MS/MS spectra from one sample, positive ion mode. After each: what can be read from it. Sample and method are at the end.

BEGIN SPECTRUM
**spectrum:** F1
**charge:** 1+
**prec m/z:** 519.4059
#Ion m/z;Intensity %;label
145.0273;5;C9H5O2+
177.0546;100;C10H9O3+
178.0573;12;
195.0648;45;C10H11O4+
196.0682;5;
325.3458;3;
END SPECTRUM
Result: The ion is C32H55O5+. Class: Cinnamic acids and derivatives. Estimated probability 0.96. RT 902 s.

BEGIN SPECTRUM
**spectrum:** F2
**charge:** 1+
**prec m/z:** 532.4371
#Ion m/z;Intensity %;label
83.0853;3;
95.0865;5;
97.1014;6;C7H13+
109.1010;5;C8H13+
111.1166;5;C8H15+
119.0476;3;
123.1163;4;C9H15+
125.1316;3;
137.1316;3;
147.0437;100;C9H7O2+
148.0463;11;
151.1480;3;
165.0538;40;C9H9O3+
166.0562;4;
177.0543;59;C10H9O3+
178.0608;3;
333.3485;4;C24H45+
349.3463;3;
351.3616;44;C24H47O+
352.3620;11;
END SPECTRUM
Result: C33H58NO4+; most likely C33H54O4 as [M+NH4]+. No structure assigned. Class: Cinnamic acids and derivatives. Estimated probability 0.95. RT 906 s.

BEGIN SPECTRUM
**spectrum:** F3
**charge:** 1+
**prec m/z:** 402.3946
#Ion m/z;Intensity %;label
83.0855;52;C6H11+
85.1025;21;
97.1005;100;C7H13+
98.1037;11;
99.1173;13;C7H15+
111.1160;91;C8H15+
112.1197;10;
113.1311;9;C8H17+
125.1316;62;C9H17+
127.1478;10;C9H19+
139.1479;36;C10H19+
140.1481;9;
141.1622;8;C10H21+
153.1637;40;C11H21+
154.1662;5;
155.1774;5;
167.1800;22;C12H23+
169.1935;5;C12H25+
181.1930;19;
183.2119;6;
195.2093;20;C14H27+
197.2348;4;
209.2269;10;C15H29+
211.2409;6;C15H31+
223.2399;19;
225.2546;5;
237.2552;8;
251.2715;6;
307.3354;30;C22H43+ (C2H9NO3 lost)
308.3359;6;
323.3283;13;C22H43O+ (C2H9NO2 lost)
324.3362;6;
325.3447;64;C22H45O+ (C2H7NO2 lost)
326.3467;24;
367.3564;27;C24H47O2+ (H2O + NH3 lost)
368.3556;7;
END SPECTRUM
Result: C24H52NO3+; most likely C24H48O3 as [M+NH4]+. No structure assigned. Estimated probability 0.98. RT 911 s.

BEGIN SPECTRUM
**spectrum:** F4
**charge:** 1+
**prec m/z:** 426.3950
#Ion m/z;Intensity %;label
81.0700;5;C6H9+
83.0863;3;
88.0780;2;
95.0849;8;C7H11+
97.1004;7;C7H13+
109.1004;10;C8H13+
111.1160;3;
121.1003;3;
123.1155;5;C9H15+
125.1306;2;
129.0898;9;C7H13O2+
135.1170;4;C10H15+
137.1289;4;
139.1116;3;
149.1306;3;
151.1490;5;
163.1470;5;C12H19+
165.1622;3;
177.1622;2;
235.2461;2;
265.2502;4;
331.3337;12;C24H43+ (C2H9NO3 lost)
332.3367;3;
349.3452;96;C24H45O+ (C2H7NO2 lost)
350.3470;27;
351.3508;4;
367.3588;9;
391.3557;11;C26H47O2+ (H2O + NH3 lost)
392.3531;3;
409.3667;100;C26H49O3+ (NH3 lost)
410.3698;30;
411.3708;4;
424.3206;3;
426.3908;5;C26H52NO3+ precursor
END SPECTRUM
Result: The ion is C26H52NO3+. Estimated probability 1.00. RT 912 s.

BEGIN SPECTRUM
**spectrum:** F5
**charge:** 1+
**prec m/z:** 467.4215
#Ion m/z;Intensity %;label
95.0851;9;C7H11+
97.1010;6;C7H13+
109.0987;12;
121.0998;9;C9H13+
124.0810;6;
125.0979;23;
125.1222;8;
135.1141;5;
139.1121;5;C9H15O+
143.1055;20;C8H15O2+
147.1110;10;
149.1387;5;
189.1599;7;C9H21N2O2+
191.1772;8;
195.1385;10;C12H19O2+
203.1811;6;
205.1995;5;
207.1331;7;
215.1823;6;
219.2057;16;C11H27N2O2+
269.9378;5;
271.2426;6;
325.2820;6;C19H37N2O2+
349.3471;18;C24H45O+
351.1777;5;
374.3080;5;
406.3029;7;
407.3508;100;C26H47O3+ (C2H8N2 lost)
408.3507;38;
409.3248;9;
409.3700;37;
409.4247;6;
433.3034;12;
451.4588;6;
465.3642;21;
465.4686;5;
END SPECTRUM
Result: The ion is C28H55N2O3+. Another ion of the same compound would help confirm this. Estimated probability 0.94. RT 913 s.

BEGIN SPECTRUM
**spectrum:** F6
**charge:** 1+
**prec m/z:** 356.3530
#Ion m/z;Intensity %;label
85.1014;14;C6H13+
97.1004;13;C7H13+
121.1007;12;C9H13+
123.1154;8;C9H15+
125.0960;13;C8H13O+
135.1146;15;
139.1113;19;C9H15O+
143.1055;11;C8H15O2+
149.1325;26;
153.1259;19;C10H17O+
157.1214;9;C9H17O2+
163.1472;15;C12H19+
167.1418;15;C11H19O+
171.1386;17;C10H19O2+
177.1650;17;
181.1570;20;C12H21O+
185.1546;16;
191.1781;11;C14H23+
195.1747;11;C13H23O+
199.1678;11;C12H23O2+
205.1929;12;
209.1883;13;
213.1837;16;C13H25O2+
223.2039;10;
227.1995;12;C14H27O2+
237.2207;10;
241.2142;9;C15H29O2+
251.2395;9;
255.2297;13;C16H31O2+
269.2480;8;C17H33O2+ (C5H13N lost)
303.3054;45;C22H39+ (2 H2O + NH3 lost)
304.3083;12;
321.3146;100;C22H41O+ (H2O + NH3 lost)
322.3207;23;
339.3243;54;C22H43O2+ (NH3 lost)
340.3264;17;
END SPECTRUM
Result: Tentative composition C22H46NO2+. Estimated probability 0.88. RT 915 s.

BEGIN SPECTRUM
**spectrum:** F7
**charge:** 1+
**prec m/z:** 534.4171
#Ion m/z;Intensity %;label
145.0276;5;C9H5O2+
177.0542;100;C10H9O3+
178.0568;14;
323.3300;41;C22H43O+
324.3352;9;
END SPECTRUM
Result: C32H56NO5+; most likely C32H52O5 as [M+NH4]+. No structure assigned. Class: Cinnamic acids and derivatives. Estimated probability 0.98. RT 915 s.

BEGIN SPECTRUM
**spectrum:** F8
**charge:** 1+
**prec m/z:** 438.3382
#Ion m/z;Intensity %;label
81.0705;23;C6H9+
95.0848;13;C7H11+
102.0904;6;
109.1007;11;C8H13+
119.0845;6;C9H11+
121.1006;8;C9H13+
123.1166;7;C9H15+
133.1020;7;
135.1164;6;C10H15+
137.1314;22;C10H17+
147.1157;11;C11H15+
149.0966;6;C10H13O+
149.1305;8;
159.1175;5;C12H15+
161.1319;7;C12H17+
165.0908;100;C10H13O2+
166.0937;8;
175.1488;8;C13H19+
177.0916;7;C11H13O2+
179.1045;5;
187.1472;6;C14H19+
189.1644;6;C14H21+
191.1057;8;C12H15O2+
203.1788;28;C15H23+
204.1810;6;
205.1216;48;C13H17O2+
206.1230;6;
217.1209;13;C14H17O2+
231.1376;11;C15H19O2+
257.1540;7;C17H21O2+
257.2250;6;C19H29+
285.1830;10;C19H25O2+
297.1837;6;C20H25O2+
339.2291;7;C23H31O2+ (C6H13N lost)
421.3100;47;C29H41O2+ (NH3 lost)
422.3124;18;
END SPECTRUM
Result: Tentative composition C29H44NO2+. Estimated probability 0.51. RT 917 s.

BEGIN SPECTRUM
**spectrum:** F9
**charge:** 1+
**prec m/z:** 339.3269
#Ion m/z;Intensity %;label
71.0941;14;
81.0670;17;
83.0851;37;C6H11+
85.0995;24;
93.0692;24;C7H9+
95.0837;17;
97.1005;28;C7H13+
107.0841;27;C8H11+
109.0996;25;
111.0802;33;C7H11O+
111.1168;25;C8H15+
121.1004;28;C9H13+
125.0956;18;C8H13O+
135.1178;86;
139.1103;14;C9H15O+
140.1163;16;
149.1327;52;
153.1266;34;C10H17O+
163.1463;28;
167.1416;37;C11H19O+
171.1378;18;C10H19O2+
177.1617;37;
181.1589;31;C12H21O+
191.1792;25;
195.1716;19;
205.1956;23;
209.1889;17;C14H25O+
219.2117;24;
223.2056;19;C15H27O+
251.2347;18;C17H31O+ (C5H12O lost)
265.2572;21;
303.3026;93;C22H39+ (2 H2O lost)
304.3100;33;
321.2272;16;
321.3136;100;C22H41O+ (H2O lost)
322.3129;20;
END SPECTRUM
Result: The ion is C22H43O2+. Class: Fatty Acyls. Estimated probability 1.00. Possibly an in-source product of F6. RT 917 s.

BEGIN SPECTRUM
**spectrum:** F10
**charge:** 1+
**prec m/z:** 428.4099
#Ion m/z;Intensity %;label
71.0863;5;C5H11+
81.0693;20;C6H9+
83.0856;37;C6H11+
88.0746;15;
95.0854;42;C7H11+
97.1014;100;C7H13+
98.1038;10;
109.1008;45;C8H13+
111.1162;81;C8H15+
123.1166;51;C9H15+
125.1316;50;C9H17+
137.1323;45;C10H17+
139.1499;20;
151.1477;30;C11H19+
153.1622;18;C11H21+
165.1622;14;C12H21+
167.1805;13;
179.1773;10;
181.1934;11;C13H25+
193.1940;12;C14H25+
195.2108;8;C14H27+
207.2137;10;
221.2267;6;C16H29+
235.2435;6;
249.2625;8;
251.2720;9;C18H35+
263.2726;8;
277.2864;6;
324.3297;6;
333.3525;48;C24H45+ (C2H9NO3 lost)
334.3551;14;
351.3598;94;C24H47O+ (C2H7NO2 lost)
352.3642;22;
393.3714;30;C26H49O2+ (H2O + NH3 lost)
394.3849;9;
411.3768;6;
END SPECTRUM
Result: C26H54NO3+; most likely C26H50O3 as [M+NH4]+. No structure assigned. Estimated probability 0.99. RT 920 s.

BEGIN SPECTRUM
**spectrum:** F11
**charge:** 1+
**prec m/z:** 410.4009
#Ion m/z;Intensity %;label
81.0701;7;C6H9+
83.0864;10;C6H11+
95.0846;26;C7H11+
97.1011;20;C7H13+
109.1018;26;C8H13+
111.1160;10;C8H15+
121.0991;7;
123.1173;10;C9H15+
125.1336;7;
139.1488;4;C10H19+
149.1329;4;
151.1472;6;C11H19+
153.1642;4;C11H21+
155.1096;17;
165.1594;5;
173.1186;12;
175.1476;4;C13H19+
177.1620;5;C13H21+
191.1764;9;
193.1935;5;C14H25+
199.2085;4;
203.1757;6;
217.1992;6;
259.2429;4;
333.3450;4;
352.3596;4;
357.3538;4;
375.3612;28;C26H47O+ (H2O + NH3 lost)
376.3628;11;
377.3747;48;
378.3784;7;
391.3533;5;
393.3714;100;C26H49O2+ (NH3 lost)
394.3774;27;
395.3858;9;
408.3327;30;
END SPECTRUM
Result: The ion is C26H52NO2+. Another ion of the same compound would help confirm this. Estimated probability 0.92. RT 920 s.

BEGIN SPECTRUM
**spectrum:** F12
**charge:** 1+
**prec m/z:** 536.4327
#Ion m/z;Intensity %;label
145.0279;7;C9H5O2+
177.0544;100;C10H9O3+
178.0574;13;
195.0645;33;C10H11O4+
196.0674;3;
325.3448;4;C22H45O+
END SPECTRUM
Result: C32H58NO5+; most likely C32H54O5 as [M+NH4]+. No structure assigned. Class: Cinnamic acids and derivatives. Estimated probability 0.98. RT 922 s.
Chance of each structure for C32H54O5 [M+NH4]+: COc1cc(C=CC(=O)OCCCCCCCCCCCCCCCCCCCCCCO)ccc1O (in silico), p=0.10; CCCCCCCCCCCCCCCCC(O)CCCCCOC(=O)C=Cc1ccc(O)c(OC)c1 (in silico), p=0.03; something else, p=0.87

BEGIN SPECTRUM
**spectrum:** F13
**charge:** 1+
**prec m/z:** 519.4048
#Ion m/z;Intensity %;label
88.0758;4;
97.1040;2;
145.0279;9;C9H5O2+
147.0429;6;C9H7O2+
153.0537;2;
177.0540;100;C10H9O3+
178.0586;9;
195.0656;50;C10H11O4+
196.0688;5;
337.3480;5;C23H45O+
363.1656;4;
419.2322;3;
END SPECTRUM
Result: C32H55O5+; most likely C32H54O5 as [M+H]+. No structure assigned. Class: Cinnamic acids and derivatives. Estimated probability 0.95. RT 925 s.
Chance of each structure for C32H54O5 [M+H]+: COc1cc(C=CC(=O)OCCCCCCCCCCCCCCCCCCCCCCO)ccc1O (in silico), p=0.08; CCCCCCCCCCCCCCCCC(O)CCCCCOC(=O)C=Cc1ccc(O)c(OC)c1 (in silico), p=0.04; something else, p=0.88

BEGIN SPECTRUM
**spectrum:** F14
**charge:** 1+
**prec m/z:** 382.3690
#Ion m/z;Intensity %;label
83.0858;34;C6H11+
95.0855;20;C7H11+
97.1005;58;C7H13+
109.0995;18;
111.1164;47;C8H15+
119.0846;12;C9H11+
121.0999;22;C9H13+
123.1152;14;
125.1303;19;
133.1013;23;C10H13+
135.1150;16;
137.0952;26;C9H13O+
147.1160;26;C11H15+
151.1107;32;C10H15O+
153.1265;14;C10H17O+
155.1068;17;C9H15O2+
161.1321;28;C12H17+
163.1480;16;C12H19+
165.1268;42;C11H17O+
169.1213;18;C10H17O2+
175.1469;19;C13H19+
179.1411;46;C12H19O+
189.1610;19;
193.1566;25;
197.1528;14;C12H21O2+
203.1780;18;C15H23+
207.1734;22;C14H23O+
221.1892;20;
235.2034;18;
263.2349;14;
305.3178;15;C22H41+ (C2H7NO2 lost)
329.3181;72;C24H41+ (2 H2O + NH3 lost)
330.3234;19;
347.3295;100;C24H43O+ (H2O + NH3 lost)
348.3297;24;
365.3418;19;C24H45O2+ (NH3 lost)
END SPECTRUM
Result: C24H48NO2+; most likely C24H44O2 as [M+NH4]+. No structure assigned. Estimated probability 0.85. RT 926 s.

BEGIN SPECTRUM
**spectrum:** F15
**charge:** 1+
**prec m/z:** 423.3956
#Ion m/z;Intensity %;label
81.0693;27;C6H9+
85.1008;19;C6H13+
109.1018;14;C8H13+
111.1149;18;
123.1163;31;C9H15+
139.1484;15;C10H19+
149.1318;30;
149.1615;15;
151.1138;14;
161.1378;18;
165.0906;100;C10H13O2+
165.1214;15;
166.0937;15;
175.1473;16;C13H19+
177.1639;17;C13H21+
183.1359;16;
191.1791;25;C14H23+
205.1141;17;
205.1939;19;C15H25+
211.1699;19;C13H23O2+
225.1830;14;C14H25O2+
239.1458;23;
253.2223;15;
299.2917;15;C19H39O2+
329.3151;28;C19H41N2O2+ (C7H10 lost)
347.3282;74;C24H43O+ (C2H8N2O lost)
348.3246;14;C23H42NO+ (C3H9NO lost)
349.3451;40;C24H45O+ (C2H6N2O lost)
365.3377;30;C24H45O2+ (C2H6N2 lost)
366.3451;14;
407.3583;15;
407.3907;23;
421.3114;29;
421.3578;18;
421.3745;25;
421.3844;17;
END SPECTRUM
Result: The ion is C26H51N2O2+. Another ion of the same compound would help confirm this. Estimated probability 0.95. RT 926 s.

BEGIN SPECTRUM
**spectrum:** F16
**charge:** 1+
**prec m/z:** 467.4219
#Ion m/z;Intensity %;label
83.0865;4;
95.0844;14;C7H11+
109.1013;18;C8H13+
111.1179;5;
123.1169;10;C9H15+
125.0946;10;C8H13O+
135.1191;13;
137.1324;5;C10H17+
143.1082;11;
149.1308;8;
161.1363;9;
163.1484;17;C12H19+
175.1485;4;
177.1259;11;C12H17O+
177.1604;4;
187.1494;5;
189.1605;9;C9H21N2O2+
191.1784;88;C14H23+
192.1813;10;
203.1859;14;
205.1967;24;
206.1940;3;
217.1966;5;
219.2098;59;C16H27+
220.2121;5;
231.2072;6;C12H27N2O2+
232.2101;4;
249.1934;4;
261.2654;4;
349.3452;100;C24H45O+
350.3539;13;
409.3452;10;
409.3781;37;C25H49N2O2+ (C3H6O lost)
410.3819;14;
433.2954;10;
465.3713;5;
END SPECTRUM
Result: Formula only (level 4): C28H54N2O3, [M+H]+. RT 933 s.

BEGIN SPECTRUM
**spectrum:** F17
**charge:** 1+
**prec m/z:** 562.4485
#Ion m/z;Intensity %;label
145.0274;7;C9H5O2+
177.0544;100;C10H9O3+
178.0576;11;
195.0648;25;C10H11O4+
196.0678;3;
351.3602;11;C24H47O+
352.3645;3;
END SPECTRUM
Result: C34H60NO5+; most likely C34H56O5 as [M+NH4]+. No structure assigned. Class: Cinnamic acids and derivatives. Estimated probability 0.98. RT 934 s.

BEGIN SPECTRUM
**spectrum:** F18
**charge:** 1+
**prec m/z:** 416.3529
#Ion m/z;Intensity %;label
81.0716;9;
93.0699;17;C7H9+
95.0846;25;C7H11+
102.0903;3;
105.0695;17;C8H9+
107.0487;3;
107.0848;42;C8H11+
108.0870;4;
109.1009;46;C8H13+
110.1023;7;
111.1170;3;
119.0860;17;C9H11+
120.0868;3;
121.1000;30;C9H13+
122.1049;3;
123.1158;10;C9H15+
133.1002;38;C10H13+
134.1042;8;
135.1139;11;
136.1213;2;
147.0429;5;C9H7O2+
147.1160;64;C11H15+
148.1147;3;
149.1275;7;
150.1324;3;
161.1299;16;
163.1444;2;
165.0522;19;
175.1468;8;C13H19+
177.1249;8;
195.1340;5;
203.1783;100;C15H23+
204.1835;27;
217.1170;6;
220.1994;3;
319.2788;4;
END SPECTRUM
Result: The ion is C27H46NO2+. Estimated probability 1.00. RT 935 s.

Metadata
Organism or sample type: Euphorbia hirta
Acquired on: Maxis II q-TOF
Study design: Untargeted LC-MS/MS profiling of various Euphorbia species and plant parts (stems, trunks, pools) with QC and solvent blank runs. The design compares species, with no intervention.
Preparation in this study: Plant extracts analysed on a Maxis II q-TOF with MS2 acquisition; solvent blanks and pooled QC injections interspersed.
Material: stem
Title: Various plant parts
